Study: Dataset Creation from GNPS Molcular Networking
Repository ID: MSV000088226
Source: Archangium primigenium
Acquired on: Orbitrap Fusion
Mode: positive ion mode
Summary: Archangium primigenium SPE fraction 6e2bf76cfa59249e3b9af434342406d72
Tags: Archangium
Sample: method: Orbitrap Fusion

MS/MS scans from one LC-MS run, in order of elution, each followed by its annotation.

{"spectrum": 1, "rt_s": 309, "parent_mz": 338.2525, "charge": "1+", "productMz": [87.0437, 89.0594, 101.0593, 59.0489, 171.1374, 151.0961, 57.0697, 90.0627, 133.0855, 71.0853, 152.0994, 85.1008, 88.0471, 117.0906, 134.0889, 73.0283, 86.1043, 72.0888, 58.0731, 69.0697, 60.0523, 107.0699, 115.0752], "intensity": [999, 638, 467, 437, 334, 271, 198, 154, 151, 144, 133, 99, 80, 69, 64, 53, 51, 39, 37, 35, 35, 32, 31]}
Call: Ion C16H36NO6+, likely [M+NH4]+ of C16H32O6; structure open. (p = 0.90).
Annotated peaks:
  m/z 57.0697 C4H9+
  m/z 59.0489 C3H7O+
  m/z 71.0853 C5H11+
  m/z 73.0283 C3H5O2+
  m/z 85.1008 C6H13+
  m/z 87.0437 C4H7O2+
  m/z 89.0594 C4H9O2+
  m/z 101.0593 C5H9O2+
  m/z 117.0906 C6H13O2+
  m/z 133.0855 C6H13O3+
  m/z 151.0961 C6H15O4+
  m/z 171.1374 C10H19O2+

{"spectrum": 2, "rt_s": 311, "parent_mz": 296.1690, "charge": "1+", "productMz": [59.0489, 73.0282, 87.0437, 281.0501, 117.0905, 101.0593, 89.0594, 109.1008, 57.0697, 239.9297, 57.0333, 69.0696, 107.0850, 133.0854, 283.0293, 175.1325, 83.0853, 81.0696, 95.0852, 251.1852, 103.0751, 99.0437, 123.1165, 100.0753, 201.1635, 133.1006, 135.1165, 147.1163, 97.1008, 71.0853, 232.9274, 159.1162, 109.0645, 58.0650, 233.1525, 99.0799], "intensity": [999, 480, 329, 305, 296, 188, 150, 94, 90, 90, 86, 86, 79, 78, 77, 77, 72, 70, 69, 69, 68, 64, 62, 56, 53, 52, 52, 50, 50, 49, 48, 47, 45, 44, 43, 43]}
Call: Ion C12H26NO7+, likely [M+NH4]+ of C12H22O7; structure open. (p = 0.94).
Annotated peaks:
  m/z 57.0333 C3H5O+
  m/z 57.0697 C4H9+
  m/z 59.0489 C3H7O+
  m/z 69.0696 C5H9+
  m/z 71.0853 C5H11+
  m/z 73.0282 C3H5O2+
  m/z 81.0696 C6H9+
  m/z 83.0853 C6H11+
  m/z 87.0437 C4H7O2+
  m/z 89.0594 C4H9O2+
  m/z 95.0852 C7H11+
  m/z 97.1008 C7H13+
  m/z 99.0437 C5H7O2+
  m/z 99.0799 C6H11O+
  m/z 101.0593 C5H9O2+
  m/z 103.0751 C5H11O2+
  m/z 107.0850 C8H11+
  m/z 109.0645 C7H9O+
  m/z 109.1008 C8H13+
  m/z 117.0905 C6H13O2+
  m/z 123.1165 C9H15+
  m/z 133.0854 C6H13O3+
  m/z 133.1006 C10H13+
  m/z 135.1165 C10H15+
  m/z 147.1163 C11H15+
  m/z 175.1325 C9H19O3+

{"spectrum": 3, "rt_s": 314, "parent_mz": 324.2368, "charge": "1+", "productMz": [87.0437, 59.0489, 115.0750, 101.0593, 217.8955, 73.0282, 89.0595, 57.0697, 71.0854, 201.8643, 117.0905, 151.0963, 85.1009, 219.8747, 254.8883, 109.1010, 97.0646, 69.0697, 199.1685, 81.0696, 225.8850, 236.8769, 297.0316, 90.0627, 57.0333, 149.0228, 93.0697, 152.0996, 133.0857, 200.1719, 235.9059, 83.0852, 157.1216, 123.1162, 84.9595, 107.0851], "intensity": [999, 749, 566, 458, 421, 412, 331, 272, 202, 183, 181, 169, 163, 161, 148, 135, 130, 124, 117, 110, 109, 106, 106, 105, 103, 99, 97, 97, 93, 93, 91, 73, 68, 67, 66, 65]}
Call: Ion C15H34NO6+, likely [M+NH4]+ of C15H30O6; structure open. (p = 0.93).
Annotated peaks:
  m/z 57.0333 C3H5O+
  m/z 57.0697 C4H9+
  m/z 59.0489 C3H7O+
  m/z 69.0697 C5H9+
  m/z 71.0854 C5H11+
  m/z 73.0282 C3H5O2+
  m/z 81.0696 C6H9+
  m/z 83.0852 C6H11+
  m/z 85.1009 C6H13+
  m/z 87.0437 C4H7O2+
  m/z 89.0595 C4H9O2+
  m/z 93.0697 C7H9+
  m/z 97.0646 C6H9O+
  m/z 101.0593 C5H9O2+
  m/z 107.0851 C8H11+
  m/z 109.1010 C8H13+
  m/z 115.0750 C6H11O2+
  m/z 117.0905 C6H13O2+
  m/z 123.1162 C9H15+
  m/z 133.0857 C6H13O3+
  m/z 151.0963 C6H15O4+
  m/z 157.1216 C9H17O2+
  m/z 199.1685 C12H23O2+

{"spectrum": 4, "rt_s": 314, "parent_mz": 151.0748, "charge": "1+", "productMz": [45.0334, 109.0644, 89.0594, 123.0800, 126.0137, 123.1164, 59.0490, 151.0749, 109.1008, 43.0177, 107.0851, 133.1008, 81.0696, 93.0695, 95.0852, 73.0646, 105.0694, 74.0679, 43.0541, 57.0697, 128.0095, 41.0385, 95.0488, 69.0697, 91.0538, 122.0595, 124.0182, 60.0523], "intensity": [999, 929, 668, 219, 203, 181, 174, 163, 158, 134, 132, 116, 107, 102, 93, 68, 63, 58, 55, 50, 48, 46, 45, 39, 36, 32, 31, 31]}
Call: Composition C9H11O2+; not identified further. (p = 1.00).
Annotated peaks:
  m/z 41.0385 C3H5+
  m/z 43.0177 C2H3O+
  m/z 43.0541 C3H7+
  m/z 45.0334 C2H5O+
  m/z 59.0490 C3H7O+
  m/z 81.0696 C6H9+
  m/z 93.0695 C7H9+
  m/z 95.0488 C6H7O+
  m/z 95.0852 C7H11+
  m/z 105.0694 C8H9+
  m/z 107.0851 C8H11+
  m/z 109.0644 C7H9O+
  m/z 123.0800 C8H11O+
  m/z 151.0749 precursor

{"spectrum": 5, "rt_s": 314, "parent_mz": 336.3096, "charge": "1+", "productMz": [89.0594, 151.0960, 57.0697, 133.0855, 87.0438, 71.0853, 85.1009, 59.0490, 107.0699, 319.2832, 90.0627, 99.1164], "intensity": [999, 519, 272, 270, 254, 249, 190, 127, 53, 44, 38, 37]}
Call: [M+NH4]+ of C18H38O4: Triethylene Glycol Monododecyl Ether, CCCCCCCCCCCCOCCOCCOCCO, or an isomer much like it. Class: Organooxygen compounds. (p = 0.90).
Possible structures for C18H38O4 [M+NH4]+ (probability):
  Triethylene Glycol Monododecyl Ether, CCCCCCCCCCCCOCCOCCOCCO: 0.34
  2-[2-[2-(10-methylundecoxy)ethoxy]ethoxy]ethanol, CC(C)CCCCCCCCCOCCOCCOCCO: 0.06
  2-[2-[2-(3-methylundecoxy)ethoxy]ethoxy]ethanol, CCCCCCCCC(C)CCOCCOCCOCCO: 0.05
  2-[2-[2-(9-methylundecoxy)ethoxy]ethoxy]ethanol, CCC(C)CCCCCCCCOCCOCCOCCO: 0.04
  2-[2-[2-(5-methylundecoxy)ethoxy]ethoxy]ethanol, CCCCCCC(C)CCCCOCCOCCOCCO: 0.03
  not listed: 0.48
Annotated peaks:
  m/z 57.0697 C4H9+
  m/z 59.0490 C3H7O+
  m/z 71.0853 C5H11+
  m/z 85.1009 C6H13+
  m/z 87.0438 C4H7O2+
  m/z 107.0699 C4H11O3+
  m/z 151.0960 C6H15O4+
  m/z 319.2832 C18H39O4+

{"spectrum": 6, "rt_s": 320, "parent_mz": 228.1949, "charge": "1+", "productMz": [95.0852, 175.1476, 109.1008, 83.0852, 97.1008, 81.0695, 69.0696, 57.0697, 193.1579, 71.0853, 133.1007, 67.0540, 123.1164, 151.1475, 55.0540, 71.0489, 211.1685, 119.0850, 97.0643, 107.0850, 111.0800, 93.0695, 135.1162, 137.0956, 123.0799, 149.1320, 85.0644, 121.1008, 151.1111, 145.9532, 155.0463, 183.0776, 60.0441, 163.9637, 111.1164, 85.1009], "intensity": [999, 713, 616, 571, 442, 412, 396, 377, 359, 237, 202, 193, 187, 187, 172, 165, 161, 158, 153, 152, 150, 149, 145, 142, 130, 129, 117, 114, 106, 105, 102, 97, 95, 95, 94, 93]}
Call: Composition C13H26NO2+; not identified further. Class: Fatty Acyls. (p = 1.00).
Annotated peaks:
  m/z 55.0540 C4H7+
  m/z 57.0697 C4H9+
  m/z 60.0441 C2H6NO+
  m/z 67.0540 C5H7+
  m/z 69.0696 C5H9+
  m/z 71.0489 C4H7O+
  m/z 71.0853 C5H11+
  m/z 81.0695 C6H9+
  m/z 83.0852 C6H11+
  m/z 85.0644 C5H9O+
  m/z 85.1009 C6H13+
  m/z 93.0695 C7H9+
  m/z 95.0852 C7H11+
  m/z 97.0643 C6H9O+
  m/z 97.1008 C7H13+
  m/z 107.0850 C8H11+
  m/z 109.1008 C8H13+
  m/z 111.0800 C7H11O+
  m/z 111.1164 C8H15+
  m/z 119.0850 C9H11+
  m/z 121.1008 C9H13+
  m/z 123.0799 C8H11O+
  m/z 123.1164 C9H15+
  m/z 133.1007 C10H13+
  m/z 135.1162 C10H15+
  m/z 149.1320 C11H17+
  m/z 151.1111 C10H15O+
  m/z 151.1475 C11H19+
  m/z 175.1476 C13H19+
  m/z 193.1579 C13H21O+
  m/z 211.1685 C13H23O2+

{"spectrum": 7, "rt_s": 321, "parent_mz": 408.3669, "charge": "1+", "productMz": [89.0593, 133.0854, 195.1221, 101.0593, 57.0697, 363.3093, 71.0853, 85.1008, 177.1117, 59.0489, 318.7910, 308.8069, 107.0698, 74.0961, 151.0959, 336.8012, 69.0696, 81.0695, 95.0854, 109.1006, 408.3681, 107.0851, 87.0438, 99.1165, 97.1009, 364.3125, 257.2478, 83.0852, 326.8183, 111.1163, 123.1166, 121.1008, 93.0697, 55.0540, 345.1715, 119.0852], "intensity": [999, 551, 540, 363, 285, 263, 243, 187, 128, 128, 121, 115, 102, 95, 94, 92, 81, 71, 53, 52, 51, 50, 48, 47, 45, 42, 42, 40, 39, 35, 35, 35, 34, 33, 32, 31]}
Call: Ion C22H50NO5+, likely [M+NH4]+ of C22H46O5; structure open. (p = 0.90).
Possible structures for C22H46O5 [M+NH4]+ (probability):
  2-[2-[2-(2-tetradecoxyethoxy)ethoxy]ethoxy]ethanol, CCCCCCCCCCCCCCOCCOCCOCCOCCO: 0.46
  not listed: 0.54
Annotated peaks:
  m/z 57.0697 C4H9+
  m/z 59.0489 C3H7O+
  m/z 69.0696 C5H9+
  m/z 71.0853 C5H11+
  m/z 81.0695 C6H9+
  m/z 83.0852 C6H11+
  m/z 85.1008 C6H13+
  m/z 87.0438 C4H7O2+
  m/z 95.0854 C7H11+
  m/z 97.1009 C7H13+
  m/z 99.1165 C7H15+
  m/z 101.0593 C5H9O2+
  m/z 107.0698 C4H11O3+
  m/z 107.0851 C8H11+
  m/z 109.1006 C8H13+
  m/z 151.0959 C6H15O4+
  m/z 195.1221 C8H19O5+
  m/z 363.3093 C20H43O5+
  m/z 408.3681 precursor

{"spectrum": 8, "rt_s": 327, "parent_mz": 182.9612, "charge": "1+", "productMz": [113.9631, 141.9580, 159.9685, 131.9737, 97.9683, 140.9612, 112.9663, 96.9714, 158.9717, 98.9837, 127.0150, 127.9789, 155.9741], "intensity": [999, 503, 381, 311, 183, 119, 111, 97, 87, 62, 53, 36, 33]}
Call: Unknown.

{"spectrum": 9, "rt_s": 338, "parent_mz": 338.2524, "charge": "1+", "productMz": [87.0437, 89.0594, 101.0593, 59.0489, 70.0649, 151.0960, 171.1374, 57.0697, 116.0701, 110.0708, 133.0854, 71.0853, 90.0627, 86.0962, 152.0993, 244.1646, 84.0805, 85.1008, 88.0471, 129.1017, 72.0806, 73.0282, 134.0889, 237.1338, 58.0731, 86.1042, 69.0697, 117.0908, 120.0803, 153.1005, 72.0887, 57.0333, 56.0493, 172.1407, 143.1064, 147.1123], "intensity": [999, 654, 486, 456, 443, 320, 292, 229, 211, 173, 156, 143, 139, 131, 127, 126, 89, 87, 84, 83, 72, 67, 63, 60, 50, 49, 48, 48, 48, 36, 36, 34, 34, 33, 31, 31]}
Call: Composition C16H36NO6+; not identified further. (p = 0.96).
Annotated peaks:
  m/z 57.0697 C4H9+
  m/z 59.0489 C3H7O+
  m/z 69.0697 C5H9+
  m/z 71.0853 C5H11+
  m/z 73.0282 C3H5O2+
  m/z 85.1008 C6H13+
  m/z 87.0437 C4H7O2+
  m/z 89.0594 C4H9O2+
  m/z 101.0593 C5H9O2+
  m/z 117.0908 C6H13O2+
  m/z 133.0854 C6H13O3+
  m/z 151.0960 C6H15O4+
  m/z 171.1374 C10H19O2+

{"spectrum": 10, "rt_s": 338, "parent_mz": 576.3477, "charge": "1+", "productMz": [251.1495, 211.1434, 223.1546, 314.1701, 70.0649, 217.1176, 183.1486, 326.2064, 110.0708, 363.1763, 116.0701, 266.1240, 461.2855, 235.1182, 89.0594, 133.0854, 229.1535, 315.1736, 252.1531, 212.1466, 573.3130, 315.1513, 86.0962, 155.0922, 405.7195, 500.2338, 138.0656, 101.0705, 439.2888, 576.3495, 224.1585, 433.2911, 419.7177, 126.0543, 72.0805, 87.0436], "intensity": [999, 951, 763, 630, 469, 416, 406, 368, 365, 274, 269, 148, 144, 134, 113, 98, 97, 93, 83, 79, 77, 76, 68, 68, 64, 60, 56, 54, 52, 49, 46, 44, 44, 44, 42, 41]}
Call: Ion C28H46N7O6+, likely [M+H]+ of C28H45N7O6; structure open. (p = 1.00).
Annotated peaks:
  m/z 70.0649 C4H8N+
  m/z 72.0805 C4H10N+
  m/z 86.0962 C5H12N+
  m/z 87.0436 C4H7O2+
  m/z 101.0705 C4H9N2O+
  m/z 110.0708 C5H8N3+
  m/z 116.0701 C5H10NO2+
  m/z 126.0543 C6H8NO2+
  m/z 138.0656 C6H8N3O+
  m/z 155.0922 C6H11N4O+
  m/z 183.1486 C10H19N2O+
  m/z 211.1434 C11H19N2O2+
  m/z 217.1176 C9H17N2O4+
  m/z 223.1546 C11H19N4O+
  m/z 229.1535 C11H21N2O3+
  m/z 235.1182 C11H15N4O2+
  m/z 251.1495 C12H19N4O2+
  m/z 266.1240 C11H16N5O3+
  m/z 314.1701 C14H24N3O5+
  m/z 326.2064 C16H28N3O4+
  m/z 363.1763 C16H23N6O4+
  m/z 433.2911 C22H37N6O3+
  m/z 439.2888 C22H39N4O5+
  m/z 461.2855 C23H37N6O4+
  m/z 576.3495 precursor

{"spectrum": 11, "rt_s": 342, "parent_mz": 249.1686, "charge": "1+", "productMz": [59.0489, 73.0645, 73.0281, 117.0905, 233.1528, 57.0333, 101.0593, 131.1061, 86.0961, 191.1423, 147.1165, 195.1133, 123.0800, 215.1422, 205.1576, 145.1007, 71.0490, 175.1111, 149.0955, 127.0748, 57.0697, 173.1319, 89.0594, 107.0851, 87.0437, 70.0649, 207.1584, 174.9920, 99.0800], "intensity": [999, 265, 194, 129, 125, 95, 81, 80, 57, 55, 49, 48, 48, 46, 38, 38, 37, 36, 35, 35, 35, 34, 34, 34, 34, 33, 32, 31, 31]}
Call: Composition C12H25O5+; not identified further. (p = 0.97).
Annotated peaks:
  m/z 57.0333 C3H5O+
  m/z 59.0489 C3H7O+
  m/z 73.0281 C3H5O2+
  m/z 73.0645 C4H9O+
  m/z 101.0593 C5H9O2+
  m/z 117.0905 C6H13O2+
  m/z 123.0800 C8H11O+
  m/z 131.1061 C7H15O2+
  m/z 147.1165 C11H15+

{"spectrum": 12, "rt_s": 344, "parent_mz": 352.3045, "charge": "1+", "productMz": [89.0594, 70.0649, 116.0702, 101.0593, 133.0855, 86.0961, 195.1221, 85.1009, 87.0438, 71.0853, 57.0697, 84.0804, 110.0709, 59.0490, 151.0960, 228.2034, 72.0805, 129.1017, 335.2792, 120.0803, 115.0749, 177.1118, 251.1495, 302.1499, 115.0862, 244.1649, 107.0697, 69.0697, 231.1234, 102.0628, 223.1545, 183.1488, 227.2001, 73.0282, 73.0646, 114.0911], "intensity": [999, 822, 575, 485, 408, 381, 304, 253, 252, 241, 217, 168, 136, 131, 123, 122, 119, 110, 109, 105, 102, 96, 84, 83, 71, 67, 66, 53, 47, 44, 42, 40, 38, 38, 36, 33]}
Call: Composition C18H42NO5+; not identified further. Class: Organooxygen compounds. (p = 0.99).
Annotated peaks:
  m/z 57.0697 C4H9+
  m/z 59.0490 C3H7O+
  m/z 69.0697 C5H9+
  m/z 71.0853 C5H11+
  m/z 85.1009 C6H13+
  m/z 87.0438 C4H7O2+
  m/z 101.0593 C5H9O2+
  m/z 107.0697 C4H11O3+
  m/z 115.0749 C6H11O2+
  m/z 151.0960 C6H15O4+
  m/z 195.1221 C8H19O5+

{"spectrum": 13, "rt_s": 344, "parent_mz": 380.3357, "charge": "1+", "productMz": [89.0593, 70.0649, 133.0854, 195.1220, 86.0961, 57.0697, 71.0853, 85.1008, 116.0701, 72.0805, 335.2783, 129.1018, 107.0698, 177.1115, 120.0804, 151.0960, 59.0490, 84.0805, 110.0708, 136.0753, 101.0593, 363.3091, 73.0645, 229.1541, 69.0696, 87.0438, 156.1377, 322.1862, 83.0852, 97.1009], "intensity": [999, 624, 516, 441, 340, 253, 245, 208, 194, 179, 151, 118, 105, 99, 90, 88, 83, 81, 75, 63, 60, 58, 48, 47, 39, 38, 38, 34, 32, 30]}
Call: Composition C20H46NO5+; not identified further. Class: Organooxygen compounds. (p = 0.96).
Annotated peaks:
  m/z 57.0697 C4H9+
  m/z 59.0490 C3H7O+
  m/z 71.0853 C5H11+
  m/z 73.0645 C4H9O+
  m/z 85.1008 C6H13+
  m/z 101.0593 C5H9O2+
  m/z 107.0698 C4H11O3+
  m/z 151.0960 C6H15O4+
  m/z 195.1220 C8H19O5+
  m/z 335.2783 C18H39O5+
  m/z 363.3091 C20H43O5+

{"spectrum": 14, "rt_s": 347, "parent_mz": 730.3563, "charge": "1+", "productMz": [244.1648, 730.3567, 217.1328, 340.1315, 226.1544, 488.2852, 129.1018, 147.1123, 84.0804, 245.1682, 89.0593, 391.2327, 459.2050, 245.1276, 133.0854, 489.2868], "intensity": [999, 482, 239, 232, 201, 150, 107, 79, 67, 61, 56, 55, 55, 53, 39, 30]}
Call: Ion C35H52N7O8S+, likely [M+H]+ of C35H51N7O8S; structure open. (p = 0.95).
Possible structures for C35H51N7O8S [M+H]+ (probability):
  CSCCC(NC(=O)C1CCC(=O)N1)C(=O)N1CCCC1C(=O)NC(Cc1ccccc1)C(=O)N1CCCC1C(=O)NC(CCCCN)C(=O)O (in silico): 0.23
  not listed: 0.77
Annotated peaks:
  m/z 84.0804 C5H10N+
  m/z 129.1018 C6H13N2O+
  m/z 147.1123 C6H15N2O2+
  m/z 217.1328 C13H17N2O+
  m/z 226.1544 C11H20N3O2+
  m/z 244.1648 C11H22N3O3+
  m/z 245.1276 C14H17N2O2+
  m/z 391.2327 C20H31N4O4+
  m/z 459.2050 C23H31N4O4S+
  m/z 730.3567 precursor

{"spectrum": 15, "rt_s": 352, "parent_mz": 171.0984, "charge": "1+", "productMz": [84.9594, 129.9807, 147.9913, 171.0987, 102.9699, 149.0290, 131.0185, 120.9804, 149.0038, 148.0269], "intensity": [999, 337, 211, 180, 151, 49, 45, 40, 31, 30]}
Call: Unassigned.

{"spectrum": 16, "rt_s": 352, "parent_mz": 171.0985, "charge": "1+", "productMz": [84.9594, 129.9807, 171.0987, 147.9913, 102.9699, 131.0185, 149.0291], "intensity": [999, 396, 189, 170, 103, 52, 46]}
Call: No annotation.

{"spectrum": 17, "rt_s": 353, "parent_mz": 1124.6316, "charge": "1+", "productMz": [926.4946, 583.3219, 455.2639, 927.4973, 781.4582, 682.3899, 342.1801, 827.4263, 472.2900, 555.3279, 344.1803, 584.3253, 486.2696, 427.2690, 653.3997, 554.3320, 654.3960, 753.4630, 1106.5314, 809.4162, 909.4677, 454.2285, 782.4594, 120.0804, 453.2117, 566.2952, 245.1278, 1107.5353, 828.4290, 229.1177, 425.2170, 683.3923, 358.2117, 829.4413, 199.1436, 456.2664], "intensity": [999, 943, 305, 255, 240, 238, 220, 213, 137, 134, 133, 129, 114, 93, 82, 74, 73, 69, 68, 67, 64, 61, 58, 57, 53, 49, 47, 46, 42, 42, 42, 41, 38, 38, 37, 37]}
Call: Not annotated.

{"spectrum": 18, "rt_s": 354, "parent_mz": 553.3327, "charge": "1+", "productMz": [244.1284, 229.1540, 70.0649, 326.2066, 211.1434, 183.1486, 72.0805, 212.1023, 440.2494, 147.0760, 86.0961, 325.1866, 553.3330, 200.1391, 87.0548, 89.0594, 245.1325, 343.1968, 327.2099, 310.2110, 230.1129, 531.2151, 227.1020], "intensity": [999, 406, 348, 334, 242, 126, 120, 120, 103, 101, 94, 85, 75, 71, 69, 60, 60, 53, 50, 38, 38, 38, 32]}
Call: Ion C26H45N6O7+, likely [M+H]+ of C26H44N6O7; structure open. (p = 0.97).
Possible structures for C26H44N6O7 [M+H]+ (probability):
  CC(C)CC(N)C(=O)N1CCCC1C(=O)NC(C(=O)N1CCCC1C(=O)NC(CCC(N)=O)C(=O)O)C(C)C: 0.17
  CCC(C)C(N)C(=O)N1CCCC1C(=O)NC(C(=O)N1CCCC1C(=O)NC(CCC(N)=O)C(=O)O)C(C)C (in silico): 0.06
  not listed: 0.77
Annotated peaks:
  m/z 70.0649 C4H8N+
  m/z 72.0805 C4H10N+
  m/z 86.0961 C5H12N+
  m/z 87.0548 C3H7N2O+
  m/z 147.0760 C5H11N2O3+
  m/z 183.1486 C10H19N2O+
  m/z 200.1391 C9H18N3O2+
  m/z 211.1434 C11H19N2O2+
  m/z 212.1023 C9H14N3O3+
  m/z 229.1540 C11H21N2O3+
  m/z 244.1284 C10H18N3O4+
  m/z 325.1866 C15H25N4O4+
  m/z 326.2066 C16H28N3O4+
  m/z 343.1968 C15H27N4O5+
  m/z 440.2494 C20H34N5O6+
  m/z 553.3330 precursor
